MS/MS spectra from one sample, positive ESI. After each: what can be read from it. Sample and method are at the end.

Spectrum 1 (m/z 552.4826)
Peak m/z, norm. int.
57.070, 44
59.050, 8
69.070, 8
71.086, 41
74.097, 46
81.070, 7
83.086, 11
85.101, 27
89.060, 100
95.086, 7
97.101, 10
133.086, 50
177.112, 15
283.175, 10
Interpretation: Composition C30H66NO7+; not identified further. Observed at 3.1 min.
Fragment ions: 57.070 C4H9+ | 59.050 C3H7O+ | 69.070 C5H9+ | 71.086 C5H11+ | 81.070 C6H9+ | 83.086 C6H11+ | 85.101 C6H13+ | 95.086 C7H11+ | 97.101 C7H13+ | 283.175 C12H27O7+

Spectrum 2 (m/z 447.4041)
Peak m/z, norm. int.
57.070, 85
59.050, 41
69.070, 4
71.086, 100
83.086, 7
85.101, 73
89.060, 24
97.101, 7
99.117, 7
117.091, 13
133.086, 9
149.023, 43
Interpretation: C26H55O5+; most likely C26H54O5 as [M+H]+. No structure assigned. Observed at 3.1 min.
Fragment ions: 57.070 C4H9+ | 59.050 C3H7O+ | 69.070 C5H9+ | 71.086 C5H11+ | 83.086 C6H11+ | 85.101 C6H13+ | 97.101 C7H13+ | 99.117 C7H15+ | 117.091 C6H13O2+
Candidates for C26H54O5 [M+H]+, with the chance of each: CCCCCCCCCCCCCCOCC(C)OCC(C)OCC(C)OCC(C)O (in silico): 0.16 | 2-[2-[2-(2-octadecoxyethoxy)ethoxy]ethoxy]ethanol, CCCCCCCCCCCCCCCCCCOCCOCCOCCOCCO: 0.05 | other: 0.79

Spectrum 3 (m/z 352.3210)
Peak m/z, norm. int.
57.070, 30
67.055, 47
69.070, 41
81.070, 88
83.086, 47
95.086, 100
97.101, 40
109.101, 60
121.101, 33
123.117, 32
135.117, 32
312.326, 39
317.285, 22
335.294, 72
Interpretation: Composition C22H42NO2+; not identified further. Observed at 3.2 min.
Fragment ions: 57.070 C4H9+ | 67.055 C5H7+ | 69.070 C5H9+ | 81.070 C6H9+ | 83.086 C6H11+ | 95.086 C7H11+ | 97.101 C7H13+ | 109.101 C8H13+ | 121.101 C9H13+ | 123.117 C9H15+ | 135.117 C10H15+ | 317.285 C22H37O+ | 335.294 C22H39O2+

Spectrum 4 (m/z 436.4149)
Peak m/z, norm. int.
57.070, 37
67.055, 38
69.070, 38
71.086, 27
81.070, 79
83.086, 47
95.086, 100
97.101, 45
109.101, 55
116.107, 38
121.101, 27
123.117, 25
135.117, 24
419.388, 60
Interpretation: Composition C28H54NO2+; not identified further. Observed at 3.2 min.
Fragment ions: 57.070 C4H9+ | 67.055 C5H7+ | 69.070 C5H9+ | 71.086 C5H11+ | 81.070 C6H9+ | 83.086 C6H11+ | 95.086 C7H11+ | 97.101 C7H13+ | 109.101 C8H13+ | 116.107 C6H14NO+ | 121.101 C9H13+ | 123.117 C9H15+ | 135.117 C10H15+ | 419.388 C28H51O2+

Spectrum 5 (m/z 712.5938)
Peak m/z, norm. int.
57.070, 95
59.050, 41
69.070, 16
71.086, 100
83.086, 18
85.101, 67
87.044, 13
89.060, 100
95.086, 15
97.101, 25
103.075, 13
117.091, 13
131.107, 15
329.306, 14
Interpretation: C38H82NO10+; most likely C38H78O10 as [M+NH4]+. No structure assigned. Observed at 3.2 min.
Fragment ions: 57.070 C4H9+ | 59.050 C3H7O+ | 69.070 C5H9+ | 71.086 C5H11+ | 83.086 C6H11+ | 85.101 C6H13+ | 87.044 C4H7O2+ | 95.086 C7H11+ | 97.101 C7H13+ | 103.075 C5H11O2+ | 117.091 C6H13O2+ | 131.107 C7H15O2+ | 329.306 C20H41O3+
Candidates for C38H78O10 [M+NH4]+, with the chance of each: CCCCCCCCCCCCCCOCC(C)OCC(C)OCC(C)OCC(C)OCC(C)OCC(C)OCCOCCOCCO: 0.16 | other: 0.84

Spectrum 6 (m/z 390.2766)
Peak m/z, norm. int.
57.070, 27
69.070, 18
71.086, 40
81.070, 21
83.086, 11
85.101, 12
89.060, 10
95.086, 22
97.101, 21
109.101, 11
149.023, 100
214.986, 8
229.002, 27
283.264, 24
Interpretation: Composition C22H41KNO2+; not identified further. Another ion of the same compound would help confirm this. Observed at 3.2 min.
Fragment ions: 57.070 C4H9+ | 69.070 C5H9+ | 71.086 C5H11+ | 81.070 C6H9+ | 83.086 C6H11+ | 85.101 C6H13+ | 95.086 C7H11+ | 97.101 C7H13+ | 109.101 C8H13+ | 283.264 C18H35O2+

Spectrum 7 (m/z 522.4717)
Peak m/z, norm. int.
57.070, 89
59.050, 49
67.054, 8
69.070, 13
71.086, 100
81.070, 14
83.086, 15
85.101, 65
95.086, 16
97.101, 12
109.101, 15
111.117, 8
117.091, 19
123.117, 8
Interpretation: C29H64NO6+; most likely C29H60O6 as [M+NH4]+. No structure assigned. Observed at 3.3 min.
Fragment ions: 57.070 C4H9+ | 59.050 C3H7O+ | 67.054 C5H7+ | 69.070 C5H9+ | 71.086 C5H11+ | 81.070 C6H9+ | 83.086 C6H11+ | 85.101 C6H13+ | 95.086 C7H11+ | 97.101 C7H13+ | 109.101 C8H13+ | 111.117 C8H15+ | 117.091 C6H13O2+ | 123.117 C9H15+
Candidates for C29H60O6 [M+NH4]+, with the chance of each: CCCCCCCCCCCCCCOCC(C)OCC(C)OCC(C)OCC(C)OCC(C)O (in silico): 0.15 | other: 0.85

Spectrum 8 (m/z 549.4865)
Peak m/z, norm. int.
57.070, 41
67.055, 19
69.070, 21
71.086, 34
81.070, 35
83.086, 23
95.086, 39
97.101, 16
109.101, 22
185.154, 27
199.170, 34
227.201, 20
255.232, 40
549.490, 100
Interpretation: C35H65O4+; most likely C35H66O5 as [M+H-H2O]+. No structure assigned. Class: Glycerolipids. Observed at 3.3 min.
Fragment ions: 57.070 C4H9+ | 67.055 C5H7+ | 69.070 C5H9+ | 71.086 C5H11+ | 81.070 C6H9+ | 83.086 C6H11+ | 95.086 C7H11+ | 97.101 C7H13+ | 109.101 C8H13+ | 185.154 C11H21O2+ | 199.170 C12H23O2+ | 227.201 C14H27O2+ | 255.232 C16H31O2+ | 549.490 C35H65O4+ (precursor)

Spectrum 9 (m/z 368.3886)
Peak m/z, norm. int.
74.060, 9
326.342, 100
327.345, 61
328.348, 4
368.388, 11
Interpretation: Composition C24H50NO+; not identified further. Observed at 3.3 min.
Fragment ions: 74.060 C3H8NO+ | 326.342 C21H44NO+ | 368.388 C24H50NO+ (precursor)

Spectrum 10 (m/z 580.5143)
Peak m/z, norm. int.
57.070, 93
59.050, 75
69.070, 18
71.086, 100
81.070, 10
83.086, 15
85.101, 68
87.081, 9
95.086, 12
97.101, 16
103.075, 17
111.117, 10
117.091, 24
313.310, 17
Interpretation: C32H70NO7+; most likely C32H66O7 as [M+NH4]+. No structure assigned. Observed at 3.3 min.
Fragment ions: 57.070 C4H9+ | 59.050 C3H7O+ | 69.070 C5H9+ | 71.086 C5H11+ | 81.070 C6H9+ | 83.086 C6H11+ | 85.101 C6H13+ | 87.081 C5H11O+ | 95.086 C7H11+ | 97.101 C7H13+ | 103.075 C5H11O2+ | 111.117 C8H15+ | 117.091 C6H13O2+ | 313.310 C20H41O2+
Candidates for C32H66O7 [M+NH4]+, with the chance of each: CCCCCCCCCCCCCCOCC(C)OCC(C)OCC(C)OCC(C)OCC(C)OCC(C)O (in silico): 0.20 | other: 0.80

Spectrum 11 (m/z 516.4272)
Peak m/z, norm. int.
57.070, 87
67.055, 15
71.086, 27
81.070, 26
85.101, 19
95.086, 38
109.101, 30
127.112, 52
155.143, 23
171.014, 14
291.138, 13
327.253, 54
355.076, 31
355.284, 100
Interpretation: C29H58NO6+; most likely C29H54O6 as [M+NH4]+. No structure assigned. Observed at 3.4 min.
Fragment ions: 57.070 C4H9+ | 67.055 C5H7+ | 71.086 C5H11+ | 81.070 C6H9+ | 85.101 C6H13+ | 95.086 C7H11+ | 109.101 C8H13+ | 127.112 C8H15O+ | 155.143 C10H19O+ | 327.253 C19H35O4+ | 355.284 C21H39O4+

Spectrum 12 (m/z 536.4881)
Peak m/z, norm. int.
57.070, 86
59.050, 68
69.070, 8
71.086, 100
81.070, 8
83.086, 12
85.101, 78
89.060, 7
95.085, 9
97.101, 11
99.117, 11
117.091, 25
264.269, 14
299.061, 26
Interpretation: C30H66NO6+; most likely C30H62O6 as [M+NH4]+. No structure assigned. Observed at 3.4 min.
Fragment ions: 57.070 C4H9+ | 59.050 C3H7O+ | 69.070 C5H9+ | 71.086 C5H11+ | 81.070 C6H9+ | 83.086 C6H11+ | 85.101 C6H13+ | 95.085 C7H11+ | 97.101 C7H13+ | 99.117 C7H15+ | 117.091 C6H13O2+ | 264.269 C18H34N+

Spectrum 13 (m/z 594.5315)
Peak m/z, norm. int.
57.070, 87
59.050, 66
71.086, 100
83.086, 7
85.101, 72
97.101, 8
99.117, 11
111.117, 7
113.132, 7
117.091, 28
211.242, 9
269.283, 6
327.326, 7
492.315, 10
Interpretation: C33H72NO7+; most likely C33H68O7 as [M+NH4]+. No structure assigned. Observed at 3.5 min.
Fragment ions: 57.070 C4H9+ | 59.050 C3H7O+ | 71.086 C5H11+ | 83.086 C6H11+ | 85.101 C6H13+ | 97.101 C7H13+ | 99.117 C7H15+ | 111.117 C8H15+ | 113.132 C8H17+ | 117.091 C6H13O2+ | 211.242 C15H31+
Candidates for C33H68O7 [M+NH4]+, with the chance of each: CCCCCCCCCCCCCCCOCC(C)OCC(C)OCC(C)OCC(C)OCC(C)OCC(C)O (in silico): 0.18 | other: 0.82

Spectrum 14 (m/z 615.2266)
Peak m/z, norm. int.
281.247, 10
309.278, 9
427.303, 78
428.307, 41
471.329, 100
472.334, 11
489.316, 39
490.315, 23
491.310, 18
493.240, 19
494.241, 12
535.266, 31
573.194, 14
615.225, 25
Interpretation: No confident match or formula. Observed at 3.5 min.

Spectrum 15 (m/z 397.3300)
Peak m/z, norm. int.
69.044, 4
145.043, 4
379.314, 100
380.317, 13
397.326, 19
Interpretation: Unassigned. Observed at 3.7 min.

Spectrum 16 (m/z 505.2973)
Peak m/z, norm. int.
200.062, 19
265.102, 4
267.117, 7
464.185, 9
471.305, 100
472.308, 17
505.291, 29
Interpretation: Not annotated. Observed at 4.1 min.

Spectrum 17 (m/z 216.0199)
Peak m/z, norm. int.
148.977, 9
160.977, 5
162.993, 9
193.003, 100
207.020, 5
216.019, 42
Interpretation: Unknown. Observed at 4.9 min.

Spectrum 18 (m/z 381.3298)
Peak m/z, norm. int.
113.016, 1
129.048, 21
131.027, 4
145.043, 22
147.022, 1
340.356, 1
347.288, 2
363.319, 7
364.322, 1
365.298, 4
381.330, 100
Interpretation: Not annotated. Observed at 5.2 min.

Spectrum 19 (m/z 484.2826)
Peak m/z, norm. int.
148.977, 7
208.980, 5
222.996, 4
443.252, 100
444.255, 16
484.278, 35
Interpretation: Unknown. Observed at 5.5 min.

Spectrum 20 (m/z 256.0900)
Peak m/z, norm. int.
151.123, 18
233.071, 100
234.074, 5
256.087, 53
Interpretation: Not annotated. Observed at 5.8 min.

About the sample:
Mass spectrometer: Q Exactive
Method: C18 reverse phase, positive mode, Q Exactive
Run type: blank
Study: ONR Primary - plasma
MassIVE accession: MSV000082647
